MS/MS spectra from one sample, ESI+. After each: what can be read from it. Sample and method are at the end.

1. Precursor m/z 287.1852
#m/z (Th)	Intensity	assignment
67.0551	536	C5H7+
81.0706	999	C6H9+
93.0705	512	C7H9+
95.0861	598	C7H11+
107.0860	324	C8H11+
135.1171	546	C10H15+
149.1328	789	C11H17+
159.1171	738	C12H15+
177.1278	438	C12H17O+
195.1384	378	C12H19O2+ (C3H8O3 lost)
Result: Composition C15H27O5+; not identified further. Elutes at 12.5 min.

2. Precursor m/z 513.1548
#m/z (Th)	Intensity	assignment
86.0971	20
95.0497	46	C6H7O+
107.0496	79	C7H7O+
123.0443	476	C7H7O2+
135.0443	42	C8H7O2+
137.0236	37
163.0391	324	C9H7O3+
229.0860	21
257.0809	999	C15H13O4+
258.0845	26
Result: Composition C30H25O8+; not identified further. Class: Isoflavonoids. Elutes at 12.1 min.

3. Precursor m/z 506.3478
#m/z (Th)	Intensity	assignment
133.1015	254	C10H13+
159.1172	451	C12H15+
161.1327	999	C12H17+
173.1328	484	C13H17+
187.1486	324	C14H19+
229.1592	253	C16H21O+
407.2954	274	C28H39O2+ (CH9NO4 lost)
425.3067	289	C28H41O3+ (CH7NO3 lost)
435.2904	266	C29H39O3+ (H9NO3 lost)
453.3015	278	C29H41O4+ (2 H2O + NH3 lost)
Result: Ion C29H48NO6+, likely [M+NH4]+ of C29H44O6; structure open. Elutes at 12.4 min.
Structure candidates for C29H44O6 [M+NH4]+, most likely first: CC1(C)CCC2(C(=O)O)CCC3=C(CCC4C3(C)CCC3C4(C)CC(O)C(O)C3(C)C(=O)O)C2C1 (14%) | not listed (86%)

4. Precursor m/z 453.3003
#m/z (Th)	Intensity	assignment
95.0861	290	C7H11+
107.0860	270	C8H11+
119.0859	343	C9H11+
133.1015	404	C10H13+
145.1015	282	C11H13+
159.1172	455	C12H15+
161.0965	304	C11H13O+
161.1328	999	C12H17+
173.1329	357	C13H17+
187.1485	257	C14H19+
Result: Composition C29H41O4+; not identified further. Possibly an in-source product of scan 3. Elutes at 12.4 min.

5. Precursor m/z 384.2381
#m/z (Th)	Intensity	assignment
196.1337	345	C11H18NO2+
214.1441	92	C11H20NO3+
250.1442	314	C14H20NO3+
268.1548	114	C14H22NO4+
320.2228	418	C19H30NO3+ (CH2O2 + H2O lost)
330.2076	201	C20H28NO3+ (3 H2O lost)
338.2338	138	C19H32NO4+ (CH2O2 lost)
348.2177	963	C20H30NO4+ (2 H2O lost)
366.2281	999	C20H32NO5+ (H2O lost)
384.2381	215	C20H34NO6+ precursor
Result: Composition C20H34NO6+; not identified further. Elutes at 12.4 min.

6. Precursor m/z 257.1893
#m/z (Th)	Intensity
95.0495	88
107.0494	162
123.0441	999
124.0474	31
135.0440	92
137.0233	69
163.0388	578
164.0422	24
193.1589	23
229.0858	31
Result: Unassigned. Elutes at 12.1 min.

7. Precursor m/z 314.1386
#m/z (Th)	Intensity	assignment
81.0706	72	C6H9+
95.0861	77	C7H11+
105.0704	380	C8H9+
121.1015	69	C9H13+
136.0759	999	C8H10NO+
165.0549	546	C9H9O3+
182.0815	533	C9H12NO3+
198.1129	306	C10H16NO3+
216.1234	138
296.1859	98
Result: Ion C18H20NO4+, likely [M+H]+ of C18H19NO4; structure open. Class: Carboxylic acids and derivatives. Elutes at 12.3 min.

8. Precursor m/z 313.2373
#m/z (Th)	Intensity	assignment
67.0550	288	C5H7+
81.0706	523	C6H9+
93.0704	501	C7H9+
95.0861	593	C7H11+
107.0860	437	C8H11+
109.1016	292	C8H13+
121.0652	303
121.1015	999	C9H13+
123.0807	330
135.1171	620	C10H15+
Result: Level 3: C18H32O4 | [M+H]+ | FA 18:2;O2 or isomer. (fatty acid). Elutes at 12.1 min.

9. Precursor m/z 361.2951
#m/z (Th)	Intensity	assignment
69.0707	311	C5H9+
81.0706	657	C6H9+
83.0862	374	C6H11+
95.0861	999	C7H11+
97.1017	377	C7H13+
109.1016	903	C8H13+
111.1173	394	C8H15+
123.1172	792	C9H15+
137.1328	618	C10H17+
307.2639	519	C20H35O2+ (3 H2O lost)
Result: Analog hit: 13,14-dihydro Prostaglandin F1-alpha | CCCCCC(O)CCC1C(O)CC(O)C1CCCCCCC(=O)O | [M+H]+ | delta +2.0157 | +H2. 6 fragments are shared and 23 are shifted. That gives C20H40O5 ([M+H]+). The scaffold is a hypothesis. Elutes at 12.3 min.

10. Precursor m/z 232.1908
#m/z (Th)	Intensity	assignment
57.0708	67	C4H9+
70.0659	81	C4H8N+
88.0763	634	C4H10NO+
97.0654	31
99.0446	49
106.0867	999	C4H12NO2+
127.1121	33
171.1382	296	C10H19O2+ (C2H7NO lost)
214.1806	40	C12H24NO2+ (H2O lost)
232.1912	51	C12H26NO3+ precursor
Result: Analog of Lauryl diethanolamide (CCCCCCCCCCCC(=O)N(CCO)CCO); mass difference -56.0626, -C4H8. (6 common, 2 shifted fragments) So [M+H]+ of C12H25NO3. Reads as C4H8 fewer (shorter chain). The scaffold is a hypothesis. Elutes at 12.3 min.

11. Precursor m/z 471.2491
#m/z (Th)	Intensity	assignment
71.0499	31
120.0811	697	C8H10N+
166.0864	999	C9H12NO2+
190.1229	108	C12H16NO+
236.1282	43	C13H18NO3+
Result: Composition C26H35N2O6+; not identified further. Class: Carboxylic acids and derivatives. Elutes at 12.2 min.
Structure candidates for C13H17NO3 [2M+H]+, most likely first: Phe-C4:0, CCCC(=O)NC(Cc1ccccc1)C(=O)O (30%) | 2-(2-methylpropanoylamino)-3-phenylpropanoic acid, CC(C)C(=O)NC(Cc1ccccc1)C(=O)O (19%) | not listed (51%)

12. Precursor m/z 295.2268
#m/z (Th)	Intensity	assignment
71.0863	861	C5H11+
81.0706	723	C6H9+
93.0705	674	C7H9+
95.0861	648	C7H11+
97.1017	865	C7H13+
99.0810	841	C6H11O+
107.0860	684	C8H11+
125.0964	999	C8H13O+
151.1120	692	C10H15O+
277.2169	636	C18H29O2+ (H2O lost)
Result: C18H30O3, [M+H]+: FA 18:3;O or an isomer (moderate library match). Compound class: fatty acid. Elutes at 12.5 min.

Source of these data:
Organism: Mus musculus
Acquired on: Q-Exactive
Study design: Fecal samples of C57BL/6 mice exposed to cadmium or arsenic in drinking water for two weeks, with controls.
Medium: drinking water
Method: nanoLC Q-Exactive positive DDA
Time: 2 weeks exposure
Strain: C57BL/6
Material: feces
Title: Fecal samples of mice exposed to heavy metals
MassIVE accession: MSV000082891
